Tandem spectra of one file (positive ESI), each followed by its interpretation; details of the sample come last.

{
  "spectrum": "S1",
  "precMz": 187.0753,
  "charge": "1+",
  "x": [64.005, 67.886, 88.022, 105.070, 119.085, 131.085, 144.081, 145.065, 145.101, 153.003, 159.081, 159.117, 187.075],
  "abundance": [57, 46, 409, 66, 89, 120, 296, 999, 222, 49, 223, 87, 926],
  "ann": ["", "", "", "C8H9+ (C4H2O2 lost)", "", "C10H11+ (C2O2 lost)", "", "C10H9O+ (C2H2O lost)", "", "", "C11H11O+ (CO lost)", "", "C12H11O2+ precursor"]
}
Ion formula C12H11O2+; adduct and structure open. Eluted at 3.3 min.

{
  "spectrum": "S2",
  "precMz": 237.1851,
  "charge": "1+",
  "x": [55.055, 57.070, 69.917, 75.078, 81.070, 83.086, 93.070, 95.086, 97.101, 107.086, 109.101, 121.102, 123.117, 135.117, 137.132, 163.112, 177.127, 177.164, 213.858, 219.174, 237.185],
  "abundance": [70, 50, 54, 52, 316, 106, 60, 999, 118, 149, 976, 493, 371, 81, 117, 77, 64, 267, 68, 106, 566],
  "ann": ["C4H7+", "C4H9+", "", "", "C6H9+", "C6H11+", "C7H9+", "C7H11+", "C7H13+", "C8H11+", "C8H13+", "C9H13+", "C9H15+", "C10H15+", "C10H17+", "C11H15O+ (C4H10O lost)", "C12H17O+ (C3H8O lost)", "C13H21+ (C2H4O2 lost)", "", "C15H23O+ (H2O lost)", "C15H25O2+ precursor"]
}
Ion formula C15H25O2+; adduct and structure open. Eluted at 3.5 min.

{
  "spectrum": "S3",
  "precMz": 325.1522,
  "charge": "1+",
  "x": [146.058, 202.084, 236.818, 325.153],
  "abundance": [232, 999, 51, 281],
  "ann": ["C7H9NNaO+", "C10H13NNaO2+", "", "C17H22N2NaO3+ precursor"]
}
Ion formula C17H22N2NaO3+; adduct and structure open. Eluted at 3.5 min.

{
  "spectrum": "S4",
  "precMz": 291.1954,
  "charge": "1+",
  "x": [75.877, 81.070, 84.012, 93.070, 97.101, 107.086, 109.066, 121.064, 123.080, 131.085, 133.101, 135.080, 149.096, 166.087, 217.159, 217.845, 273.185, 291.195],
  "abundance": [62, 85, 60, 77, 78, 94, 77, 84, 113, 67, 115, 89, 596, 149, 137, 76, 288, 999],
  "ann": ["", "C6H9+", "", "C7H9+", "C7H13+", "C8H11+", "C7H9O+", "C8H9O+", "C8H11O+", "C10H11+", "C10H13+", "C9H11O+", "C10H13O+", "", "C15H21O+ (C3H6O2 lost)", "", "C18H25O2+ (H2O lost)", "C18H27O3+ precursor"]
}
Ion formula C18H27O3+; adduct and structure open. Eluted at 3.7 min.

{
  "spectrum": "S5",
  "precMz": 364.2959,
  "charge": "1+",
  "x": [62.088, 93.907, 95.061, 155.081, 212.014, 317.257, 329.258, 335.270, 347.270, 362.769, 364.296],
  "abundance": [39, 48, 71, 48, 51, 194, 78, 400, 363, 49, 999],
  "ann": ["", "", "C5H7N2+", "C7H11N2O2+", "", "C20H33N2O+ (CH5NO lost)", "C21H33N2O+ (H2O + NH3 lost)", "C20H35N2O2+ (CH3N lost)", "C21H35N2O2+ (NH3 lost)", "", "C21H38N3O2+ precursor"]
}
Ion formula C21H38N3O2+; adduct and structure open. Eluted at 3.9 min.

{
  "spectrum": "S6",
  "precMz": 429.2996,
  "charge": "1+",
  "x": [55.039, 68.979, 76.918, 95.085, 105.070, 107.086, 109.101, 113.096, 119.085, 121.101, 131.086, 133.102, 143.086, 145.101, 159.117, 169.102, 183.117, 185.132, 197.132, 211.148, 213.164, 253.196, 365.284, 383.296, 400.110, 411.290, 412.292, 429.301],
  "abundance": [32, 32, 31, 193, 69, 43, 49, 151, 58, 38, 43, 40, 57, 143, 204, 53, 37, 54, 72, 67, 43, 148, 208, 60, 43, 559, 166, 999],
  "ann": ["", "", "", "C7H11+", "C8H9+", "C8H11+", "C8H13+", "C7H13O+", "C9H11+", "C9H13+", "C10H11+", "C10H13+", "C11H11+", "C11H13+", "C12H15+", "C13H13+", "C14H15+", "C14H17+", "C15H17+", "C16H19+", "C16H21+", "", "C26H37O+ (CH2O2 + H2O lost)", "", "", "C27H39O3+ (H2O lost)", "", "C27H41O4+ precursor"]
}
Ion formula C27H41O4+; adduct and structure open. Class: Steroids and steroid derivatives. Eluted at 4.1 min.

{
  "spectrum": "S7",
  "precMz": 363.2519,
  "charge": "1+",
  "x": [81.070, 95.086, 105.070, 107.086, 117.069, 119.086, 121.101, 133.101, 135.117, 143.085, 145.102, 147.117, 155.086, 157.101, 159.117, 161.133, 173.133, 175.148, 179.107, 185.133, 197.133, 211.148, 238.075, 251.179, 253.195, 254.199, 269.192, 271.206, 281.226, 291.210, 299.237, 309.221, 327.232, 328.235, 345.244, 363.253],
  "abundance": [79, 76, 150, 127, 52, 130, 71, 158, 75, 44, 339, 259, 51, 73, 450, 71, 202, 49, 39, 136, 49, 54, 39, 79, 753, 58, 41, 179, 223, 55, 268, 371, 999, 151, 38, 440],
  "ann": ["C6H9+", "C7H11+", "C8H9+", "C8H11+", "C9H9+", "C9H11+", "C9H13+", "C10H13+", "C10H15+", "C11H11+", "C11H13+", "C11H15+", "C12H11+", "C12H13+", "C12H15+", "C12H17+", "C13H17+", "C13H19+", "", "C14H17+", "C15H17+", "", "", "C19H23+", "C19H25+", "", "", "C19H27O+ (C3H8O3 lost)", "C21H29+ (CH6O4 lost)", "C22H27+ (H8O4 lost)", "C21H31O+ (CH2O2 + H2O lost)", "C22H29O+ (3 H2O lost)", "C22H31O2+ (2 H2O lost)", "", "", "C22H35O4+ precursor"]
}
Likely formula C22H34O4 ([M+H]+, ion C22H35O4+). Class: Steroids and steroid derivatives. Eluted at 4.1 min.
Ranked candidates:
Dinorhyocholic acid, CC(C(=O)O)C1CCC2C3C(O)C(O)C4CC(O)CCC4(C)C3CCC12C as [M+H-H2O]+, p=0.12
CC1C(=O)OC2CC3C4CCC5CC(O)C(O)CC5(C)C4CCC3(C)C21 as [M+H]+, p=0.09
CC(C(=O)O)C1CCC2C3CCC4CC(O)CCC4(C)C3C(=O)CC12C as [M+H]+, p=0.08
Dinoravicholic acid, CC(C(=O)O)C1C(O)CC2C3C(O)CC4CC(O)CCC4(C)C3CCC21C as [M+H-H2O]+, p=0.07
something else, p=0.64

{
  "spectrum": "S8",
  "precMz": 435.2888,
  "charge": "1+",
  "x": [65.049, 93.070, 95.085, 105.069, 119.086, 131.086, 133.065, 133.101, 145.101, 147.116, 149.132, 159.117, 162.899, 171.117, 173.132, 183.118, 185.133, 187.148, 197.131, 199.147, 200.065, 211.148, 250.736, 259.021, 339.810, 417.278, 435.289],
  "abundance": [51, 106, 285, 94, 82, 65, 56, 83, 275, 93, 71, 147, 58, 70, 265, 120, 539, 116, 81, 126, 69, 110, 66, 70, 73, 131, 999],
  "ann": ["", "C7H9+", "C7H11+", "C8H9+", "C9H11+", "C10H11+", "C9H9O+", "C10H13+", "C11H13+", "C11H15+", "C11H17+", "C12H15+", "", "C13H15+", "C13H17+", "", "C14H17+", "C14H19+", "", "C15H19+", "", "C16H19+", "", "", "", "C29H37O2+ (H2O lost)", "C29H39O3+ precursor"]
}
Ion formula C29H39O3+; adduct and structure open. Eluted at 4.1 min.

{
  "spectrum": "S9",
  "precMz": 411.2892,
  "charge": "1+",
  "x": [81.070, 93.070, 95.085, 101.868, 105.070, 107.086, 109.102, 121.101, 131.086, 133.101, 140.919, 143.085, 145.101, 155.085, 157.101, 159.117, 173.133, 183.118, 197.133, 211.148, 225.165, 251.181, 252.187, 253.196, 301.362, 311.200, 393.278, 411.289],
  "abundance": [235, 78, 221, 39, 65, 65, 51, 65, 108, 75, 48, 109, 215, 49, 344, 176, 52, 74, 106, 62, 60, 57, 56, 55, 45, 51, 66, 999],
  "ann": ["C6H9+", "C7H9+", "C7H11+", "", "C8H9+", "C8H11+", "C8H13+", "C9H13+", "C10H11+", "C10H13+", "", "C11H11+", "C11H13+", "C12H11+", "C12H13+", "C12H15+", "C13H17+", "", "C15H17+", "C16H19+", "", "", "C19H24+•", "C19H25+", "", "C21H27O2+", "C27H37O2+ (H2O lost)", "C27H39O3+ precursor"]
}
Ion formula C27H39O3+; adduct and structure open. Class: Steroids and steroid derivatives. Eluted at 4.1 min.

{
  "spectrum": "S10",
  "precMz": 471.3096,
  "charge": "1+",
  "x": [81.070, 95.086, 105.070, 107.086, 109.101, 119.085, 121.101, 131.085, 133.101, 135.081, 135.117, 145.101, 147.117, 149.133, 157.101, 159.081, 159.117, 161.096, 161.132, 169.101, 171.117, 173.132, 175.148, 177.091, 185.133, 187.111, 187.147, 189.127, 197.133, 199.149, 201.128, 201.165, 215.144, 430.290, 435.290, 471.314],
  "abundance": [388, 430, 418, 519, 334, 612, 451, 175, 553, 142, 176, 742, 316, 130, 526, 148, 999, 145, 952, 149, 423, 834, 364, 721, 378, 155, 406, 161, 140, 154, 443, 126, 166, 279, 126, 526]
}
No annotation. Eluted at 4.2 min.

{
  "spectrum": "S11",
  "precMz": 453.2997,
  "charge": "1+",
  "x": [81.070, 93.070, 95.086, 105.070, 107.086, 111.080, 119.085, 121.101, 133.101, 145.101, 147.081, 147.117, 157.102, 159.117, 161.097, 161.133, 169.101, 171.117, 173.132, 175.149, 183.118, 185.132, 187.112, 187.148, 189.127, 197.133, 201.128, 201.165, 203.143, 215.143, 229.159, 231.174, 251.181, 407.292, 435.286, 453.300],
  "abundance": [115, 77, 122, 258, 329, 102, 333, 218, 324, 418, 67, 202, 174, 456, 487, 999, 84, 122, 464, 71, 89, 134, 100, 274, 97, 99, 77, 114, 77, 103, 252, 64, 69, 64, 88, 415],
  "ann": ["C6H9+", "C7H9+", "C7H11+", "C8H9+", "C8H11+", "C7H11O+", "C9H11+", "C9H13+", "C10H13+", "C11H13+", "", "C11H15+", "C12H13+", "C12H15+", "C11H13O+", "C12H17+", "C13H13+", "C13H15+", "C13H17+", "C13H19+", "C14H15+", "C14H17+", "C13H15O+", "C14H19+", "C13H17O+", "C15H17+", "C14H17O+", "C15H21+", "C14H19O+", "C15H19O+", "C16H21O+", "C16H23O+", "", "", "", "C29H41O4+ precursor"]
}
Ion formula C29H41O4+; adduct and structure open. Eluted at 4.2 min.

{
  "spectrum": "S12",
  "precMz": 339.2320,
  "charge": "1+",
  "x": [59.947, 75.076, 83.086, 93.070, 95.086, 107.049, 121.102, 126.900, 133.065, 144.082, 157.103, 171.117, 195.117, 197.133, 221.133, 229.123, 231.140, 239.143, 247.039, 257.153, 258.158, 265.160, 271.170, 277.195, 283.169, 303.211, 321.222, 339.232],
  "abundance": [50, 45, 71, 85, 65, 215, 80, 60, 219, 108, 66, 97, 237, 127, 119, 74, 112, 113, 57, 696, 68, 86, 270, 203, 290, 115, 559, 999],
  "ann": ["", "", "C6H11+", "C7H9+", "C7H11+", "C7H7O+", "C9H13+", "", "C9H9O+", "", "", "C13H15+", "C15H15+", "C15H17+", "C17H17+", "", "", "C17H19O+", "", "C17H21O2+ (C6H10 lost)", "", "", "C18H23O2+ (C5H8 lost)", "C21H25+ (C2H6O2 lost)", "C19H23O2+ (C4H8 lost)", "C23H27+ (2 H2O lost)", "C23H29O+ (H2O lost)", "C23H31O2+ precursor"]
}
Best ion formula, uncertain: C23H31O2+. Eluted at 4.2 min.

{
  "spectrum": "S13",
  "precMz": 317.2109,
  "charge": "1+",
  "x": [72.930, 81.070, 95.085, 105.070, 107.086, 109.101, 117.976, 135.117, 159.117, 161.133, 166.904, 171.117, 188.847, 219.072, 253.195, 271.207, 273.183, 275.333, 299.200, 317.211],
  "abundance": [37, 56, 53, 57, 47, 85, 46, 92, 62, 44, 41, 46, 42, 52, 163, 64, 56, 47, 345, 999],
  "ann": ["", "C6H9+", "C7H11+", "C8H9+", "C8H11+", "C8H13+", "", "C10H15+", "C12H15+", "C12H17+", "", "C13H15+", "", "", "C19H25+ (CH2O2 + H2O lost)", "", "", "", "C20H27O2+ (H2O lost)", "C20H29O3+ precursor"]
}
Ion formula C20H29O3+; adduct and structure open. Eluted at 4.3 min.

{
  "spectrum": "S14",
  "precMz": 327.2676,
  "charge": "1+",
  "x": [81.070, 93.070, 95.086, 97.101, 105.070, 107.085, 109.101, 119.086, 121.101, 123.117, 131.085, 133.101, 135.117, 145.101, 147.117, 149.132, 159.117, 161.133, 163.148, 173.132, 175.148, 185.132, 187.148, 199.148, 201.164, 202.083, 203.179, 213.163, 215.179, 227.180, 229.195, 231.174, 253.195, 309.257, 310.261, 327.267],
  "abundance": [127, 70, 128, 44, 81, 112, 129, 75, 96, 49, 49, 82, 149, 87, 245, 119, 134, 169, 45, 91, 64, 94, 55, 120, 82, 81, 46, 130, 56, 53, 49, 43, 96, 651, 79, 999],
  "ann": ["C6H9+", "C7H9+", "C7H11+", "", "C8H9+", "C8H11+", "C8H13+", "C9H11+", "C9H13+", "C9H15+", "C10H11+", "C10H13+", "C10H15+", "C11H13+", "C11H15+", "C11H17+", "C12H15+", "C12H17+", "C12H19+", "C13H17+", "C13H19+", "C14H17+", "C14H19+", "C15H19+", "C15H21+", "", "C15H23+", "C16H21+", "C16H23+", "C17H23+", "C17H25+ (C6H10O lost)", "C16H23O+ (C7H12 lost)", "C19H25+ (C4H10O lost)", "C23H33+ (H2O lost)", "", "C23H35O+ precursor"]
}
Level 3: related to the [M+H-2H2O]+ ion of Lithocholic acid, CC(CCC(=O)O)C1CCC2C3CCC4CC(O)CCC4(C)C3CCC12C, with -CH2 (-14.0157 Da). That gives C23H35O+. The formula is firmer than the structure. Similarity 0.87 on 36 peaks. Eluted at 4.5 min.

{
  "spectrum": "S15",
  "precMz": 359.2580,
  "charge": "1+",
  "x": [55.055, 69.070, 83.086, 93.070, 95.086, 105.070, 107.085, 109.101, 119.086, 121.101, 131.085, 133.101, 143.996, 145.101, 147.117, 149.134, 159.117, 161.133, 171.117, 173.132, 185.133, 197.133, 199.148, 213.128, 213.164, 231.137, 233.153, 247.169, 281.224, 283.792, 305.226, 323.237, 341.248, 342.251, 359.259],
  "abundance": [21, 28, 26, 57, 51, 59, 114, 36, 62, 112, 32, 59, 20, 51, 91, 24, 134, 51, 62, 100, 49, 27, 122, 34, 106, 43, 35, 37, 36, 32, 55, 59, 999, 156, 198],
  "ann": ["", "", "", "C7H9+", "C7H11+", "C8H9+", "C8H11+", "", "C9H11+", "C9H13+", "", "C10H13+", "", "C11H13+", "C11H15+", "", "C12H15+", "C12H17+", "C13H15+", "C13H17+", "C14H17+", "", "C15H19+", "", "C16H21+", "", "", "", "", "", "C23H29+ (3 H2O lost)", "C23H31O+ (2 H2O lost)", "C23H33O2+ (H2O lost)", "", "C23H35O3+ precursor"]
}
Ion formula C23H35O3+; adduct and structure open. Class: Steroids and steroid derivatives. Eluted at 4.6 min.

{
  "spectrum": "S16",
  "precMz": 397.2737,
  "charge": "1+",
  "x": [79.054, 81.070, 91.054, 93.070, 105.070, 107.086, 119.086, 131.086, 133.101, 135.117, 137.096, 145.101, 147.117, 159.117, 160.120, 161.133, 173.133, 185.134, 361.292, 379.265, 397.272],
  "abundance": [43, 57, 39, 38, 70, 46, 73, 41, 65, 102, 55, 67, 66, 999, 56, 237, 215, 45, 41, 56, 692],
  "ann": ["C6H7+", "C6H9+", "", "", "C8H9+", "C8H11+", "C9H11+", "C10H11+", "C10H13+", "C10H15+", "C9H13O+", "C11H13+", "C11H15+", "C12H15+", "", "C12H17+", "C13H17+", "", "", "", "C26H37O3+ precursor"]
}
Best ion formula, uncertain: C26H37O3+. Eluted at 4.8 min.

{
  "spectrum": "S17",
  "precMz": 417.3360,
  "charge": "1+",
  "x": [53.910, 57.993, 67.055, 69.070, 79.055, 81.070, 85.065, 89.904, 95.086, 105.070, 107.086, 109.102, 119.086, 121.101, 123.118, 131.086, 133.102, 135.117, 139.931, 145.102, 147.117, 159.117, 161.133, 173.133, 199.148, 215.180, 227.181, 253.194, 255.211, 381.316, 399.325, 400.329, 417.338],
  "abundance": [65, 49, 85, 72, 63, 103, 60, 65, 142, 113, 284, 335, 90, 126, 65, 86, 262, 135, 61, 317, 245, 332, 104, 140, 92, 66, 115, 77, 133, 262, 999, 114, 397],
  "ann": ["", "", "C5H7+", "C5H9+", "C6H7+", "C6H9+", "C5H9O+", "", "C7H11+", "C8H9+", "C8H11+", "C8H13+", "C9H11+", "C9H13+", "C9H15+", "C10H11+", "C10H13+", "C10H15+", "", "C11H13+", "C11H15+", "C12H15+", "C12H17+", "C13H17+", "C15H19+", "C16H23+", "", "", "C19H27+", "C27H41O+ (2 H2O lost)", "C27H43O2+ (H2O lost)", "", "C27H45O3+ precursor"]
}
Ion formula C27H45O3+; adduct and structure open. Class: Steroids and steroid derivatives. Eluted at 5.0 min.

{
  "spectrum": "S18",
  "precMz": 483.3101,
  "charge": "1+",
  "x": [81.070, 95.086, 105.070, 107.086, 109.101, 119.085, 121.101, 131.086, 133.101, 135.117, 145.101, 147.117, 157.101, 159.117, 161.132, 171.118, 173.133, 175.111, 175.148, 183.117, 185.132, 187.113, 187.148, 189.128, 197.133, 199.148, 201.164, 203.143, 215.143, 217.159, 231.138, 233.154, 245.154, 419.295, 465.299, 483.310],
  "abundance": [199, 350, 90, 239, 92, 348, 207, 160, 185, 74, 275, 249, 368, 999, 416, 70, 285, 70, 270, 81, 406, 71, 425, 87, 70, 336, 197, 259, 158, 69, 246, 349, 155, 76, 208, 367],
  "ann": ["C6H9+", "C7H11+", "C8H9+", "C8H11+", "C8H13+", "C9H11+", "C9H13+", "C10H11+", "C10H13+", "C10H15+", "C11H13+", "C11H15+", "C12H13+", "C12H15+", "C12H17+", "C13H15+", "C13H17+", "C12H15O+", "C13H19+", "C14H15+", "C14H17+", "C13H15O+", "C14H19+", "C13H17O+", "C15H17+", "C15H19+", "C15H21+", "C14H19O+", "C15H19O+", "C15H21O+", "C15H19O2+", "C15H21O2+", "C16H21O2+", "C29H39O2+ (CH2O2 + H2O lost)", "C30H41O4+ (H2O lost)", "C30H43O5+ precursor"]
}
Ion formula C30H43O5+; adduct and structure open. Eluted at 5.3 min.

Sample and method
Sample origin: Rattus
Mass spectrometer: Q Exactive
Preparation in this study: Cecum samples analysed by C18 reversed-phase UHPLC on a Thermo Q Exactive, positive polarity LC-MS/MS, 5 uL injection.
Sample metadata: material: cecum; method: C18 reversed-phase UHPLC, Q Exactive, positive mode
Title: SEED - Rat Cecum
